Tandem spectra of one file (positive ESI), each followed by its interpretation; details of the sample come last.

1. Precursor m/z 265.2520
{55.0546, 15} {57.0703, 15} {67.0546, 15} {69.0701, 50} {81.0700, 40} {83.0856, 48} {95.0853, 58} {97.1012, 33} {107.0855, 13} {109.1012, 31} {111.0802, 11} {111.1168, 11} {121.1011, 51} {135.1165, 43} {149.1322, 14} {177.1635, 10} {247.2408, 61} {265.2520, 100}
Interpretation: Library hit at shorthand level: FA 18:1 | C18H34O2 | [M+H-H2O]+. The chain is known only by its carbons and double bonds. Elutes at 476 s.
Assigned peaks: m/z 55.0546 C4H7+; m/z 57.0703 C4H9+; m/z 67.0546 C5H7+; m/z 69.0701 C5H9+; m/z 81.0700 C6H9+; m/z 83.0856 C6H11+; m/z 95.0853 C7H11+; m/z 97.1012 C7H13+; m/z 107.0855 C8H11+; m/z 109.1012 C8H13+; m/z 111.0802 C7H11O+; m/z 111.1168 C8H15+; m/z 121.1011 C9H13+; m/z 135.1165 C10H15+; m/z 149.1322 C11H17+; m/z 177.1635 C13H21+; m/z 247.2408 C18H31+; m/z 265.2520 C18H33O+ precursor

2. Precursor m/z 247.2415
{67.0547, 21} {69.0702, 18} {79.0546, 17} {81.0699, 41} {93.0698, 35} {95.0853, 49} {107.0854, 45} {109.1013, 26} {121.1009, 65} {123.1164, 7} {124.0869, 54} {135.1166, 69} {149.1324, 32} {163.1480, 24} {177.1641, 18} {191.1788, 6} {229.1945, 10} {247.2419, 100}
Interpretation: Ion formula C18H31+; adduct and structure open. Elutes at 477 s.
Assigned peaks: m/z 67.0547 C5H7+; m/z 69.0702 C5H9+; m/z 79.0546 C6H7+; m/z 81.0699 C6H9+; m/z 93.0698 C7H9+; m/z 95.0853 C7H11+; m/z 107.0854 C8H11+; m/z 109.1013 C8H13+; m/z 121.1009 C9H13+; m/z 123.1164 C9H15+; m/z 135.1166 C10H15+; m/z 149.1324 C11H17+; m/z 163.1480 C12H19+; m/z 177.1641 C13H21+; m/z 191.1788 C14H23+; m/z 247.2419 C18H31+ precursor

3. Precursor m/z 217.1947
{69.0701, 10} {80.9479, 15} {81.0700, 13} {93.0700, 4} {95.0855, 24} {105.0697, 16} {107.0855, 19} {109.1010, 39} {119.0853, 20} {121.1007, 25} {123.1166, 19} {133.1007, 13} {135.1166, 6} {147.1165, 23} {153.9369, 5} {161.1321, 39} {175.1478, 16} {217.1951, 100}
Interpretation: Ion formula C16H25+; adduct and structure open. Elutes at 479 s.
Assigned peaks: m/z 69.0701 C5H9+; m/z 81.0700 C6H9+; m/z 93.0700 C7H9+; m/z 95.0855 C7H11+; m/z 105.0697 C8H9+; m/z 107.0855 C8H11+; m/z 109.1010 C8H13+; m/z 119.0853 C9H11+; m/z 121.1007 C9H13+; m/z 123.1166 C9H15+; m/z 133.1007 C10H13+; m/z 135.1166 C10H15+; m/z 147.1165 C11H15+; m/z 161.1321 C12H17+; m/z 175.1478 C13H19+; m/z 217.1951 C16H25+ precursor

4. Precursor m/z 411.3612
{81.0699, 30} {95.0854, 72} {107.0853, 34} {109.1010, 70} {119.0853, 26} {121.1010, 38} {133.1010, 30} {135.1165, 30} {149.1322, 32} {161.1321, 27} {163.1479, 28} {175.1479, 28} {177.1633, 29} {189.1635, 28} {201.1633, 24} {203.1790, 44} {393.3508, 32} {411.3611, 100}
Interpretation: Ion formula C29H47O+; adduct and structure open. Likely class: Prenol lipids. Elutes at 479 s.
Assigned peaks: m/z 81.0699 C6H9+; m/z 95.0854 C7H11+; m/z 107.0853 C8H11+; m/z 109.1010 C8H13+; m/z 119.0853 C9H11+; m/z 121.1010 C9H13+; m/z 133.1010 C10H13+; m/z 135.1165 C10H15+; m/z 149.1322 C11H17+; m/z 161.1321 C12H17+; m/z 163.1479 C12H19+; m/z 175.1479 C13H19+; m/z 177.1633 C13H21+; m/z 189.1635 C14H21+; m/z 201.1633 C15H21+; m/z 203.1790 C15H23+; m/z 393.3508 C29H45+; m/z 411.3611 C29H47O+ precursor

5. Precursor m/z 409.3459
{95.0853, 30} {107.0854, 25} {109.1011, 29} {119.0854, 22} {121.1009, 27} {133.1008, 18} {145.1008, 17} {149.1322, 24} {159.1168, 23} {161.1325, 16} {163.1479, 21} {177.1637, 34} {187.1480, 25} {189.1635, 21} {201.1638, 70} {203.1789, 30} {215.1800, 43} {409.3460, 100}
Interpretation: Ion formula C29H45O+; adduct and structure open. Elutes at 483 s.
Assigned peaks: m/z 95.0853 C7H11+; m/z 107.0854 C8H11+; m/z 109.1011 C8H13+; m/z 119.0854 C9H11+; m/z 121.1009 C9H13+; m/z 133.1008 C10H13+; m/z 145.1008 C11H13+; m/z 149.1322 C11H17+; m/z 159.1168 C12H15+; m/z 161.1325 C12H17+; m/z 163.1479 C12H19+; m/z 177.1637 C13H21+; m/z 187.1480 C14H19+; m/z 189.1635 C14H21+; m/z 201.1638 C15H21+; m/z 203.1789 C15H23+; m/z 215.1800 C16H23+; m/z 409.3460 C29H45O+ precursor

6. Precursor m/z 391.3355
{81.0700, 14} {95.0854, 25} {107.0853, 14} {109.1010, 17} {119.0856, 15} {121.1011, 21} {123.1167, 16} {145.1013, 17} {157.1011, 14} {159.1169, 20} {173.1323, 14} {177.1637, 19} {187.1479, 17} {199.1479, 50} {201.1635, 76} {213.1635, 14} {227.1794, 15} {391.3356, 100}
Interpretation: Ion formula C29H43+; adduct and structure open. This ion alone may not settle the call. Elutes at 484 s.
Assigned peaks: m/z 81.0700 C6H9+; m/z 95.0854 C7H11+; m/z 107.0853 C8H11+; m/z 109.1010 C8H13+; m/z 119.0856 C9H11+; m/z 121.1011 C9H13+; m/z 123.1167 C9H15+; m/z 145.1013 C11H13+; m/z 157.1011 C12H13+; m/z 159.1169 C12H15+; m/z 173.1323 C13H17+; m/z 177.1637 C13H21+; m/z 187.1479 C14H19+; m/z 199.1479 C15H19+; m/z 201.1635 C15H21+; m/z 213.1635 C16H21+; m/z 227.1794 C17H23+; m/z 391.3356 C29H43+ precursor

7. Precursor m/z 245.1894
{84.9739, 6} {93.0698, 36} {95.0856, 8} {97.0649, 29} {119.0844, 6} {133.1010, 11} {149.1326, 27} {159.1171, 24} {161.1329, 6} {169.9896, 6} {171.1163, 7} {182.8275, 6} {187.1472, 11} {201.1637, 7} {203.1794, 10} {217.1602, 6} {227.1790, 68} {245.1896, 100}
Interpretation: Ion formula C17H25O+; adduct and structure open. Elutes at 485 s.
Assigned peaks: m/z 93.0698 C7H9+; m/z 95.0856 C7H11+; m/z 97.0649 C6H9O+; m/z 133.1010 C10H13+; m/z 149.1326 C11H17+; m/z 159.1171 C12H15+; m/z 161.1329 C12H17+; m/z 171.1163 C13H15+; m/z 187.1472 C14H19+; m/z 201.1637 C15H21+; m/z 203.1794 C15H23+; m/z 227.1790 C17H23+; m/z 245.1896 C17H25O+ precursor

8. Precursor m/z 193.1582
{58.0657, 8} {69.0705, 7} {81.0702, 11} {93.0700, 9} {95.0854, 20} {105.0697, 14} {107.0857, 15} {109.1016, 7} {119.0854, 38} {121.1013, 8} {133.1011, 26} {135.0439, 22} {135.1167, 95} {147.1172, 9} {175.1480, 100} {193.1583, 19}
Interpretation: Ion C13H21O+, likely [M+H]+ of C13H20O; structure open. Elutes at 485 s.
Ranked candidates for C13H20O [M+H]+: Ionone, CC(=O)C=CC1C(C)=CCCC1(C)C, p=0.09; 1-(3-methyl-6-prop-1-en-2-ylcyclohex-2-en-1-yl)propan-2-one, C=C(C)C1CCC(C)=CC1CC(C)=O, p=0.05; pseudoionone, CC(=O)C=CC=C(C)CCC=C(C)C, p=0.04; other, p=0.82
Assigned peaks: m/z 69.0705 C5H9+; m/z 81.0702 C6H9+; m/z 93.0700 C7H9+; m/z 95.0854 C7H11+; m/z 105.0697 C8H9+; m/z 107.0857 C8H11+; m/z 109.1016 C8H13+; m/z 119.0854 C9H11+; m/z 121.1013 C9H13+; m/z 133.1011 C10H13+; m/z 135.1167 C10H15+; m/z 147.1172 C11H15+; m/z 175.1480 C13H19+; m/z 193.1583 C13H21O+ precursor

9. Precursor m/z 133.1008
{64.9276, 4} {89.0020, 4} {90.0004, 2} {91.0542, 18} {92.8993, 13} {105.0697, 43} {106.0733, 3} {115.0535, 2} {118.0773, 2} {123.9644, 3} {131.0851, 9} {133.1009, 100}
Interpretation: Ion formula C10H13+; adduct and structure open. Elutes at 486 s.
Assigned peaks: m/z 91.0542 C7H7+; m/z 105.0697 C8H9+; m/z 133.1009 C10H13+ precursor

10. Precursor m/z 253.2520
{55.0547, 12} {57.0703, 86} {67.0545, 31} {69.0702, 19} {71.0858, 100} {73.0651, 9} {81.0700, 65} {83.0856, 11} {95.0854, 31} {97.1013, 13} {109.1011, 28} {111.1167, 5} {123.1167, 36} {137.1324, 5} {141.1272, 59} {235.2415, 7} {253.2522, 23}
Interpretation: Ion formula C17H33O+; adduct and structure open. Elutes at 489 s.
Assigned peaks: m/z 55.0547 C4H7+; m/z 57.0703 C4H9+; m/z 67.0545 C5H7+; m/z 69.0702 C5H9+; m/z 71.0858 C5H11+; m/z 73.0651 C4H9O+; m/z 81.0700 C6H9+; m/z 83.0856 C6H11+; m/z 95.0854 C7H11+; m/z 97.1013 C7H13+; m/z 109.1011 C8H13+; m/z 111.1167 C8H15+; m/z 123.1167 C9H15+; m/z 137.1324 C10H17+; m/z 141.1272 C9H17O+; m/z 235.2415 C17H31+; m/z 253.2522 C17H33O+ precursor

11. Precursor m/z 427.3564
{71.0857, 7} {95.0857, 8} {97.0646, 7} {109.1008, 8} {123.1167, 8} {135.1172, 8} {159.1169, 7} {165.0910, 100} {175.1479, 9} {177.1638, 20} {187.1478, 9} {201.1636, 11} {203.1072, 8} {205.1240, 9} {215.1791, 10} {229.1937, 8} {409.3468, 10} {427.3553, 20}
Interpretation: Ion formula C29H47O2+; adduct and structure open. Elutes at 493 s.
Assigned peaks: m/z 71.0857 C5H11+; m/z 95.0857 C7H11+; m/z 97.0646 C6H9O+; m/z 109.1008 C8H13+; m/z 123.1167 C9H15+; m/z 135.1172 C10H15+; m/z 159.1169 C12H15+; m/z 165.0910 C10H13O2+; m/z 175.1479 C13H19+; m/z 177.1638 C13H21+; m/z 187.1478 C14H19+; m/z 201.1636 C15H21+; m/z 203.1072 C13H15O2+; m/z 215.1791 C16H23+; m/z 409.3468 C29H45O+; m/z 427.3553 C29H47O2+ precursor

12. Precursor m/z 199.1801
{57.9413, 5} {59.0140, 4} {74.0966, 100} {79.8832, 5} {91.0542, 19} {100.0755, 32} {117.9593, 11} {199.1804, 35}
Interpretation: Ion C11H23N2O+, likely [M+H]+ of C11H22N2O; structure open. Likely class: Organic carbonic acids and derivatives. Elutes at 532 s.
Ranked candidates for C11H22N2O [M+H]+: 3-cyclohexyl-1,1-diethylurea, CCN(CC)C(=O)NC1CCCCC1, p=0.20; other, p=0.80
Assigned peaks: m/z 74.0966 C4H12N+; m/z 91.0542 C7H7+; m/z 100.0755 C5H10NO+; m/z 199.1804 C11H23N2O+ precursor

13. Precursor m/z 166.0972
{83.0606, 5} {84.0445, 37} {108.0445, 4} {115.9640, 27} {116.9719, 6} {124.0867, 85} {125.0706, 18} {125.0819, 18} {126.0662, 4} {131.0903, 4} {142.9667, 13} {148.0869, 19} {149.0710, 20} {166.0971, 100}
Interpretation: Ion formula C8H12N3O+; adduct and structure open. Elutes at 702 s.
Assigned peaks: m/z 83.0606 C4H7N2+; m/z 84.0445 C4H6NO+; m/z 108.0445 C6H6NO+; m/z 124.0867 C6H10N3+; m/z 125.0706 C6H9N2O+; m/z 126.0662 C5H8N3O+; m/z 148.0869 C8H10N3+; m/z 149.0710 C8H9N2O+; m/z 166.0971 C8H12N3O+ precursor

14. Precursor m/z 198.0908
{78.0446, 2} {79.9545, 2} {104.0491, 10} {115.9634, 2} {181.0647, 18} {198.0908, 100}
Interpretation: Ion C13H12NO+, likely [M+H]+ of C13H11NO; structure open. Elutes at 703 s.
Assigned peaks: m/z 104.0491 C7H6N+; m/z 181.0647 C13H9O+; m/z 198.0908 C13H12NO+ precursor

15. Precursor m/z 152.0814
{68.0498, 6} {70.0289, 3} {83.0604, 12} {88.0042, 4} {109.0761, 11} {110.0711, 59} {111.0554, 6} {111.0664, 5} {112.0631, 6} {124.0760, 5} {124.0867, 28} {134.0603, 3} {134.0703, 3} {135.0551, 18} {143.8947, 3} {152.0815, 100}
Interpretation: Ion formula C7H10N3O+; adduct and structure open. Elutes at 703 s.
Assigned peaks: m/z 68.0498 C4H6N+; m/z 70.0289 C3H4NO+; m/z 83.0604 C4H7N2+; m/z 109.0761 C6H9N2+; m/z 110.0711 C5H8N3+; m/z 111.0554 C5H7N2O+; m/z 124.0867 C6H10N3+; m/z 134.0703 C7H8N3+; m/z 135.0551 C7H7N2O+; m/z 152.0815 C7H10N3O+ precursor

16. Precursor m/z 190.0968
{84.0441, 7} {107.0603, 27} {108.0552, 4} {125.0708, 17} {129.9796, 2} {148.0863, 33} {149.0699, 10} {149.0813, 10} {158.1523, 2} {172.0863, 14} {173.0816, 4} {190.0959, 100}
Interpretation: Ion formula C10H12N3O+; adduct and structure open. Elutes at 705 s.
Assigned peaks: m/z 84.0441 C4H6NO+; m/z 107.0603 C6H7N2+; m/z 108.0552 C5H6N3+; m/z 125.0708 C6H9N2O+; m/z 148.0863 C8H10N3+; m/z 149.0699 C8H9N2O+; m/z 172.0863 C10H10N3+; m/z 190.0959 C10H12N3O+ precursor

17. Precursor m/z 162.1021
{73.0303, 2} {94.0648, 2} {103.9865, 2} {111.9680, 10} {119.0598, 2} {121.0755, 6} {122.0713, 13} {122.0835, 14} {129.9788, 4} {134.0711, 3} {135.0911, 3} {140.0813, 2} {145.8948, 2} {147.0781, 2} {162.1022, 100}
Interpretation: Ion formula C9H12N3+; adduct and structure open. Elutes at 705 s.
Assigned peaks: m/z 94.0648 C6H8N+; m/z 119.0598 C7H7N2+; m/z 121.0755 C7H9N2+; m/z 122.0713 C6H8N3+; m/z 122.0835 C7H10N2+•; m/z 134.0711 C7H8N3+; m/z 135.0911 C8H11N2+; m/z 147.0781 C8H9N3+•; m/z 162.1022 C9H12N3+ precursor

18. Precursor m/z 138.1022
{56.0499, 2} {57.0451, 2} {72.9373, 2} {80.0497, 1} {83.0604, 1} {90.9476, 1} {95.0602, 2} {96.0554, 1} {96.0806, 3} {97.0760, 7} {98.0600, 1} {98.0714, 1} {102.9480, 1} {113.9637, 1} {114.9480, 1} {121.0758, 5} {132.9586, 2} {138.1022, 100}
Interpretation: Ion formula C7H12N3+; adduct and structure open. Elutes at 707 s.
Assigned peaks: m/z 56.0499 C3H6N+; m/z 57.0451 C2H5N2+; m/z 80.0497 C5H6N+; m/z 83.0604 C4H7N2+; m/z 95.0602 C5H7N2+; m/z 96.0554 C4H6N3+; m/z 96.0806 C6H10N+; m/z 97.0760 C5H9N2+; m/z 98.0714 C4H8N3+; m/z 121.0758 C7H9N2+; m/z 138.1022 C7H12N3+ precursor

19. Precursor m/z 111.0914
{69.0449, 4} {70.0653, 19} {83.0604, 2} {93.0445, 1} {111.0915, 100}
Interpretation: Ion formula C6H11N2+; adduct and structure open. Elutes at 707 s.
Assigned peaks: m/z 69.0449 C3H5N2+; m/z 70.0653 C4H8N+; m/z 83.0604 C4H7N2+; m/z 111.0915 C6H11N2+ precursor

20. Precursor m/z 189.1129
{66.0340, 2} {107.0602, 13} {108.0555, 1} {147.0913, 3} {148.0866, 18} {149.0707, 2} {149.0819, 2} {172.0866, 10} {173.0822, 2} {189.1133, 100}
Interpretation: Ion formula C10H13N4+; adduct and structure open. Elutes at 707 s.
Assigned peaks: m/z 66.0340 C4H4N+; m/z 107.0602 C6H7N2+; m/z 108.0555 C5H6N3+; m/z 147.0913 C9H11N2+; m/z 148.0866 C8H10N3+; m/z 149.0819 C7H9N4+; m/z 172.0866 C10H10N3+; m/z 173.0822 C9H9N4+; m/z 189.1133 C10H13N4+ precursor

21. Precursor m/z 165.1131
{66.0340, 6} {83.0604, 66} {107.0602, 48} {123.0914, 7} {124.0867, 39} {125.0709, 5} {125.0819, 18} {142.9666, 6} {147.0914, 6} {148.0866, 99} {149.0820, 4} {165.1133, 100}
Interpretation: Ion formula C8H13N4+; adduct and structure open. Elutes at 708 s.
Assigned peaks: m/z 66.0340 C4H4N+; m/z 83.0604 C4H7N2+; m/z 107.0602 C6H7N2+; m/z 123.0914 C7H11N2+; m/z 124.0867 C6H10N3+; m/z 125.0819 C5H9N4+; m/z 148.0866 C8H10N3+; m/z 149.0820 C7H9N4+; m/z 165.1133 C8H13N4+ precursor

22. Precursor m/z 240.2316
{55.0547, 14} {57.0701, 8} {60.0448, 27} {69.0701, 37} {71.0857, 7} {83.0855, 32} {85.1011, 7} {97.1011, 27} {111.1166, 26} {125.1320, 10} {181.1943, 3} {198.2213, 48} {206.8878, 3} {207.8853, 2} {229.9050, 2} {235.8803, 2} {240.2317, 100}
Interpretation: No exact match. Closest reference: N-(10-hydroxy-10-methylundecyl)acetamide, CC(=O)NCCCCCCCCCC(C)(C)O ([M+H-H2O]+ 226.2165), shifted by +14.0157 (+CH2). (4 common, 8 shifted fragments) That gives C15H30NO+. Suggests one more CH2 (methylated form or homolog). The link is tentative. Elutes at 710 s.
Assigned peaks: m/z 55.0547 C4H7+; m/z 57.0701 C4H9+; m/z 60.0448 C2H6NO+; m/z 69.0701 C5H9+; m/z 71.0857 C5H11+; m/z 83.0855 C6H11+; m/z 85.1011 C6H13+; m/z 97.1011 C7H13+; m/z 111.1166 C8H15+; m/z 125.1320 C9H17+; m/z 198.2213 C13H28N+; m/z 240.2317 C15H30NO+ precursor

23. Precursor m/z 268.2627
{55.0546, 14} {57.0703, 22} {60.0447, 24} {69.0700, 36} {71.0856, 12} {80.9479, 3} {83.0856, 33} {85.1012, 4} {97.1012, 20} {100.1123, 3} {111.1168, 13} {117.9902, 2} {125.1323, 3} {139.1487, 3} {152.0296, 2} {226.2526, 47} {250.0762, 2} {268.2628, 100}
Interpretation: Ion formula C17H34NO+; adduct and structure open. Elutes at 711 s.
Assigned peaks: m/z 55.0546 C4H7+; m/z 57.0703 C4H9+; m/z 60.0447 C2H6NO+; m/z 69.0700 C5H9+; m/z 71.0856 C5H11+; m/z 83.0856 C6H11+; m/z 85.1012 C6H13+; m/z 97.1012 C7H13+; m/z 100.1123 C6H14N+; m/z 111.1168 C8H15+; m/z 125.1323 C9H17+; m/z 139.1487 C10H19+; m/z 226.2526 C15H32N+; m/z 268.2628 C17H34NO+ precursor

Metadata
Species: Mus musculus
Mass spectrometer: Q Exactive
Time: pre sleep deprivation
Treatment: BBS (control)
Latitude and longitude as deposited: 42.06 N, 87.67 W
Sleep: sleep deprivation
Material: stool
Extract: methanol-water (1:1)
Method: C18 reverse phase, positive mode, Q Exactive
Strain: C57BL/6N
Data set: ONR Primary - Stool
Tags: sleep, GNPS, ONR, Stool, Metabolomics
Accession: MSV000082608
